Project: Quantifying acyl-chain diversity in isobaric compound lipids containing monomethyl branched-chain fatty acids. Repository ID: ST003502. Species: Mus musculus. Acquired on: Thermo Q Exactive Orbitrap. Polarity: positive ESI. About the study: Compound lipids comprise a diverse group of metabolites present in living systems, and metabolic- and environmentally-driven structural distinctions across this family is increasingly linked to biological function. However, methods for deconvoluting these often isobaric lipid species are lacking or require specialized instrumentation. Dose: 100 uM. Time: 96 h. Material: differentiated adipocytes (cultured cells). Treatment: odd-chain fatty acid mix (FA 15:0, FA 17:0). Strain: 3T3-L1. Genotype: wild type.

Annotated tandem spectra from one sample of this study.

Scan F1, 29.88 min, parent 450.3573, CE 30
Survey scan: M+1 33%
Mid-size peaks (5-30%) | 149.0230 [C8H5O3+]
Big peaks (>30%) | 60.0808 [C3H10N+]
ID: Ion formula C27H48NO4+; adduct and structure open.

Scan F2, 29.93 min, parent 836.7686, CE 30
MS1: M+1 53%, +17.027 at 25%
Big peaks (>30%) | 71.0852 [C5H11+], 81.0696 [C6H9+], 83.0852 [C6H11+], 85.1007 [C6H13+], 95.0853 [C7H11+], 97.1005 [C7H13+], 109.1010 [C8H13+], 320.0786, 563.5022 [C36H67O4+], 577.5181 [C37H69O4+]
ID: Best ion formula, uncertain: C52H102NO6+.

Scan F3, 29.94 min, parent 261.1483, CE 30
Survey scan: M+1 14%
Small peaks (<5%) | 121.0277
Mid-size peaks (5-30%) | 57.0700 [C4H9+], 71.0853 [C5H11+ loss of C11H10O3]
Big peaks (>30%) | 149.0229 [C8H5O3+ loss of C8H16]
ID: Ion formula C16H21O3+; adduct and structure open. Class: Benzene and substituted derivatives.

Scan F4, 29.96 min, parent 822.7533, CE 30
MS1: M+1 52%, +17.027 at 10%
Mid-size peaks (5-30%) | 69.0697 [C5H9+]
Big peaks (>30%) | 57.0702 [C4H9+], 71.0853 [C5H11+], 81.0698 [C6H9+], 83.0852 [C6H11+], 85.1007 [C6H13+], 95.0852 [C7H11+], 109.1009 [C8H13+], 549.4833, 551.4998
ID: Lipid: TG 48:1 (C51H96O6, [M+NH4]+).

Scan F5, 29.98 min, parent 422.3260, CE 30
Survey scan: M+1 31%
Small peaks (<5%) | 54.0482, 109.8838
Mid-size peaks (5-30%) | 57.0698 [C4H9+], 71.0854 [C5H11+], 116.9112, 118.8360, 123.8989, 167.0333 [C8H7O4+], 411.3860
Big peaks (>30%) | 149.0229 [C8H5O3+]
ID: C25H44NO4+; most likely C25H40O4 as [M+NH4]+. No structure assigned. Class: Benzene and substituted derivatives.

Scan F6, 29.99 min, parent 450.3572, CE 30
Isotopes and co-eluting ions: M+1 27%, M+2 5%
Small peaks (<5%) | 92.0089, 167.0335
Mid-size peaks (5-30%) | 149.0226 [C8H5O3+]
Big peaks (>30%) | 60.0807 [C3H10N+]
ID: Ion formula C27H48NO4+; adduct and structure open.

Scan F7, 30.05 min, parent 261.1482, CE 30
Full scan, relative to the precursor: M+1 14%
Small peaks (<5%) | 121.0278
Mid-size peaks (5-30%) | 57.0699 [C4H9+], 71.0853 [C5H11+ loss of C11H10O3]
Big peaks (>30%) | 149.0229 [C8H5O3+ loss of C8H16]
ID: Ion formula C16H21O3+; adduct and structure open. Class: Benzene and substituted derivatives.

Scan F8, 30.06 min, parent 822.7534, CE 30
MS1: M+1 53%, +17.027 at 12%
Big peaks (>30%) | 57.0698 [C4H9+], 69.0698 [C5H9+], 71.0853 [C5H11+], 81.0696 [C6H9+], 83.0854 [C6H11+], 92.0103, 95.0853 [C7H11+], 109.1010 [C8H13+], 549.4812, 551.4955
ID: Best ion formula, uncertain: C51H100NO6+.

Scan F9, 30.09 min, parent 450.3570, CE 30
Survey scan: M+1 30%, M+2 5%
Small peaks (<5%) | 71.0854
Mid-size peaks (5-30%) | 149.0228 [C8H5O3+]
Big peaks (>30%) | 60.0807 [C3H10N+]
ID: Ion formula C27H48NO4+; adduct and structure open.

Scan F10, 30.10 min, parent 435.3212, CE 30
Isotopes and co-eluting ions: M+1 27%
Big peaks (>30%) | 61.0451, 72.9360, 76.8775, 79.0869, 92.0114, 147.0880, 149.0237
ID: No confident match or formula.

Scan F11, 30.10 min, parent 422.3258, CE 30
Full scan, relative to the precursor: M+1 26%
Mid-size peaks (5-30%) | 57.0698 [C4H9+], 68.0775, 71.0854 [C5H11+], 102.1272, 167.0336 [C8H7O4+], 206.2181, 299.3595, 315.1407, 420.6935
Big peaks (>30%) | 149.0228 [C8H5O3+]
ID: C25H44NO4+; most likely C25H40O4 as [M+NH4]+. No structure assigned. Class: Benzene and substituted derivatives.

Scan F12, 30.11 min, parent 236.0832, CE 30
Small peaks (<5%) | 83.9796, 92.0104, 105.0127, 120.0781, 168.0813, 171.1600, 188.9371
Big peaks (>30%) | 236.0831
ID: No annotation.

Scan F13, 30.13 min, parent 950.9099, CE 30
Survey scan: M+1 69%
Big peaks (>30%) | 69.0700 [C5H9+], 71.0855 [C5H11+], 81.0698 [C6H9+], 83.0852 [C6H11+], 85.1012 [C6H13+], 95.0856 [C7H11+], 109.1014 [C8H13+], 565.5153, 663.6259 [C43H83O4+], 677.6436 [C44H85O4+]
ID: Ion formula C60H120NO6+; adduct and structure open. Class: Glycerolipids.

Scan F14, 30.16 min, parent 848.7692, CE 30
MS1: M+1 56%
Big peaks (>30%) | 81.0695 [C6H9+], 83.0852 [C6H11+], 92.0077, 92.0125, 95.0853 [C7H11+], 97.1010 [C7H13+], 109.1008 [C8H13+], 549.4855 [C35H65O4+], 575.5010 [C37H67O4+], 577.5176 [C37H69O4+]
ID: Ion formula C53H102NO6+; adduct and structure open.

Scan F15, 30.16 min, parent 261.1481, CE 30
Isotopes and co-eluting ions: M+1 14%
Small peaks (<5%) | 92.0090, 121.0282 [C7H5O2+ loss of C9H16O]
Mid-size peaks (5-30%) | 57.0701 [C4H9+], 71.0853 [C5H11+ loss of C11H10O3]
Big peaks (>30%) | 149.0229 [C8H5O3+ loss of C8H16]
ID: Ion formula C16H21O3+; adduct and structure open.

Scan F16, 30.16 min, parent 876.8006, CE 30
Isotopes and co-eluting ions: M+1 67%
Mid-size peaks (5-30%) | 69.0697 [C5H9+], 74.0963, 81.0698 [C6H9+], 88.1118, 92.0068, 109.1014 [C8H13+], 603.5306
Big peaks (>30%) | 92.0127, 95.0853 [C7H11+], 577.5176 [C37H69O4+]
ID: Ion formula C55H106NO6+; adduct and structure open.

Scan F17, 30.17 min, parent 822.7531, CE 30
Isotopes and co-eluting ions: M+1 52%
Mid-size peaks (5-30%) | 71.0852 [C5H11+], 83.0851 [C6H11+], 97.1009 [C7H13+], 109.1008 [C8H13+], 135.1167 [C10H15+]
Big peaks (>30%) | 81.0696 [C6H9+], 92.0120, 95.0855 [C7H11+], 549.4860 [C35H65O4+], 551.5016 [C35H67O4+]
ID: [M+NH4]+ of TG 48:1, C51H96O6 (rule-based lipid annotation).

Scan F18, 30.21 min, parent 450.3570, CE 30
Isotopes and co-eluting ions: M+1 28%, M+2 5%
Mid-size peaks (5-30%) | 149.0230 [C8H5O3+]
Big peaks (>30%) | 60.0808 [C3H10N+]
ID: Ion formula C27H48NO4+; adduct and structure open.

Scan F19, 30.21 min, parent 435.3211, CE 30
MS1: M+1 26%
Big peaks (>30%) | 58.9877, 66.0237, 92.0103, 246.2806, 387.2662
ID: No confident match or formula.

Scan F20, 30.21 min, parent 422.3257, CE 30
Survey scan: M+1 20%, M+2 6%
Small peaks (<5%) | 92.8861, 271.8471
Mid-size peaks (5-30%) | 57.0698 [C4H9+], 71.0854 [C5H11+], 92.0106, 102.1275, 167.0334 [C8H7O4+], 297.7032, 397.7770
Big peaks (>30%) | 149.0228 [C8H5O3+]
ID: C25H44NO4+; most likely C25H40O4 as [M+NH4]+. No structure assigned. Class: Benzene and substituted derivatives.

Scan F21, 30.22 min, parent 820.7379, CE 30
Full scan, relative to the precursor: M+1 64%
Mid-size peaks (5-30%) | 57.0701 [C4H9+], 70.9310, 89.8677, 163.7981
Big peaks (>30%) | 547.4710 [C35H63O4+], 549.4878 [C35H65O4+]
ID: triacylglycerol; TG 48:2; C51H94O6; [M+NH4]+.

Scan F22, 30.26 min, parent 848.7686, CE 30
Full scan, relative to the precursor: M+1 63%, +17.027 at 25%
Big peaks (>30%) | 81.0699 [C6H9+], 83.0858 [C6H11+], 92.0091, 95.0852 [C7H11+], 405.8741, 425.7921, 452.3239, 549.4846 [C35H65O4+], 575.5014 [C37H67O4+], 577.5177 [C37H69O4+]
ID: Level 3: TG 50:2 | C53H98O6 | [M+NH4]+.

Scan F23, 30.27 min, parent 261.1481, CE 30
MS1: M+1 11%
Small peaks (<5%) | 121.0276 [C7H5O2+ loss of C9H16O]
Mid-size peaks (5-30%) | 57.0699 [C4H9+], 71.0853 [C5H11+ loss of C11H10O3]
Big peaks (>30%) | 149.0229 [C8H5O3+ loss of C8H16]
ID: Ion formula C16H21O3+; adduct and structure open. Class: Benzene and substituted derivatives.

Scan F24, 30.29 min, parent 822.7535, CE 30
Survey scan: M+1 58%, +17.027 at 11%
Big peaks (>30%) | 71.0858 [C5H11+], 81.0699 [C6H9+], 83.0853 [C6H11+], 85.1009 [C6H13+], 95.0856 [C7H11+], 123.1166 [C9H15+], 373.8770, 405.4712, 549.4865 [C35H65O4+], 551.5074
ID: C51H100NO6+; most likely C51H96O6 as [M+NH4]+. No structure assigned. Class: Glycerolipids.

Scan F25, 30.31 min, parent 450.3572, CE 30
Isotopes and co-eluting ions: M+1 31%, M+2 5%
Mid-size peaks (5-30%) | 92.0091, 149.0226 [C8H5O3+]
Big peaks (>30%) | 60.0808 [C3H10N+]
ID: Ion formula C27H48NO4+; adduct and structure open.

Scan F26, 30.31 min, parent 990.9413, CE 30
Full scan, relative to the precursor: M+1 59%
Big peaks (>30%) | 71.0850 [C5H11+], 81.0695 [C6H9+], 83.0855 [C6H11+], 85.1010 [C6H13+], 95.0852 [C7H11+], 109.1008 [C8H13+], 577.5243, 605.5455, 689.6423 [C45H85O4+], 691.6567 [C45H87O4+]
ID: Lipid: TG 60:1 (C63H120O6, [M+NH4]+).

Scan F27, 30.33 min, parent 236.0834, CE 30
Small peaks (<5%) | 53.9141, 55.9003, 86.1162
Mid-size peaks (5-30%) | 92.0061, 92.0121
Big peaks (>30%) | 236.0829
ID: Unknown.

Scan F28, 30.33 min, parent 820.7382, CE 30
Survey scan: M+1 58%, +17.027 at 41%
Big peaks (>30%) | 67.0544 [C5H7+], 81.0698 [C6H9+], 83.0854 [C6H11+], 92.0108, 95.0856 [C7H11+], 97.1013 [C7H13+], 288.9156, 356.1030, 547.4647, 549.4863 [C35H65O4+]
ID: C51H98NO6+; most likely C51H94O6 as [M+NH4]+. No structure assigned. Class: Glycerolipids.

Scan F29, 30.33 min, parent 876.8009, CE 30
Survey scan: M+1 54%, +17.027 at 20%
Mid-size peaks (5-30%) | 74.0964, 81.0698 [C6H9+], 224.8072, 466.0472, 482.5807, 496.8766
Big peaks (>30%) | 95.0852 [C7H11+], 577.5178 [C37H69O4+], 603.5306, 605.5452
ID: Ion formula C55H106NO6+; adduct and structure open. Class: Glycerolipids.

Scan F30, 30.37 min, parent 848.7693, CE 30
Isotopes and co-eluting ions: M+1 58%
Big peaks (>30%) | 67.0541 [C5H7+], 69.0697 [C5H9+], 81.0696 [C6H9+], 95.0852 [C7H11+], 97.1011 [C7H13+], 109.1009 [C8H13+], 135.1161 [C10H15+], 422.4078, 549.4813, 627.7568
ID: C53H102NO6+; most likely C53H98O6 as [M+NH4]+. No structure assigned. Class: Glycerolipids.

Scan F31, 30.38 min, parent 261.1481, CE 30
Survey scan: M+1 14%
Small peaks (<5%) | 121.0278
Mid-size peaks (5-30%) | 57.0700 [C4H9+], 71.0853 [C5H11+ loss of C11H10O3]
Big peaks (>30%) | 149.0229 [C8H5O3+ loss of C8H16]
ID: Ion formula C16H21O3+; adduct and structure open. Class: Benzene and substituted derivatives.

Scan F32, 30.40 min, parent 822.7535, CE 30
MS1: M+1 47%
Big peaks (>30%) | 57.0697 [C4H9+], 69.0699 [C5H9+], 71.0855 [C5H11+], 81.0696 [C6H9+], 83.0851 [C6H11+], 92.0102, 95.0853 [C7H11+], 97.1005 [C7H13+], 549.4861 [C35H65O4+], 551.5001 [C35H67O4+]
ID: Ion formula C51H100NO6+; adduct and structure open.

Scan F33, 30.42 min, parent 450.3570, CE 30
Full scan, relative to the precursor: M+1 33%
Mid-size peaks (5-30%) | 149.0228 [C8H5O3+]
Big peaks (>30%) | 60.0807 [C3H10N+]
ID: Ion formula C27H48NO4+; adduct and structure open.

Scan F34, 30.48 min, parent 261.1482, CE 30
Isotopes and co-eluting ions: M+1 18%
Small peaks (<5%) | 121.0279 [C7H5O2+ loss of C9H16O]
Mid-size peaks (5-30%) | 57.0700 [C4H9+], 71.0853 [C5H11+ loss of C11H10O3]
Big peaks (>30%) | 149.0229 [C8H5O3+ loss of C8H16]
ID: Ion formula C16H21O3+; adduct and structure open.

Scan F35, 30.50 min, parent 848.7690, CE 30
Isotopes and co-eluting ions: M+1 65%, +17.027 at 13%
Big peaks (>30%) | 81.0695 [C6H9+], 83.0856 [C6H11+], 95.0855 [C7H11+], 97.1009 [C7H13+], 121.1021, 293.6935, 549.4796, 577.5172 [C37H69O4+], 611.8781, 779.8185
ID: Best ion formula, uncertain: C53H102NO6+.

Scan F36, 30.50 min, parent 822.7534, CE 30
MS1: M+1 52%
Mid-size peaks (5-30%) | 71.0855 [C5H11+], 83.0855 [C6H11+], 109.1016 [C8H13+], 123.1163 [C9H15+], 373.1608, 698.2581, 756.9942
Big peaks (>30%) | 95.0856 [C7H11+], 549.4871 [C35H65O4+], 551.4976
ID: C51H100NO6+; most likely C51H96O6 as [M+NH4]+. No structure assigned. Class: Glycerolipids.

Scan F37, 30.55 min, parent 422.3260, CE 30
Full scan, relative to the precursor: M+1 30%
Small peaks (<5%) | 73.9294, 147.9326, 394.1019
Mid-size peaks (5-30%) | 57.0699 [C4H9+], 71.0852 [C5H11+], 92.0069, 92.0128, 102.1274, 167.0342 [C8H7O4+]
Big peaks (>30%) | 149.0228 [C8H5O3+]
ID: C25H44NO4+; most likely C25H40O4 as [M+NH4]+. No structure assigned.

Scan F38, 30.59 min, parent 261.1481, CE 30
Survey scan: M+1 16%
Small peaks (<5%) | 121.0274
Mid-size peaks (5-30%) | 57.0700 [C4H9+], 71.0853 [C5H11+ loss of C11H10O3]
Big peaks (>30%) | 149.0229 [C8H5O3+ loss of C8H16]
ID: Ion formula C16H21O3+; adduct and structure open.
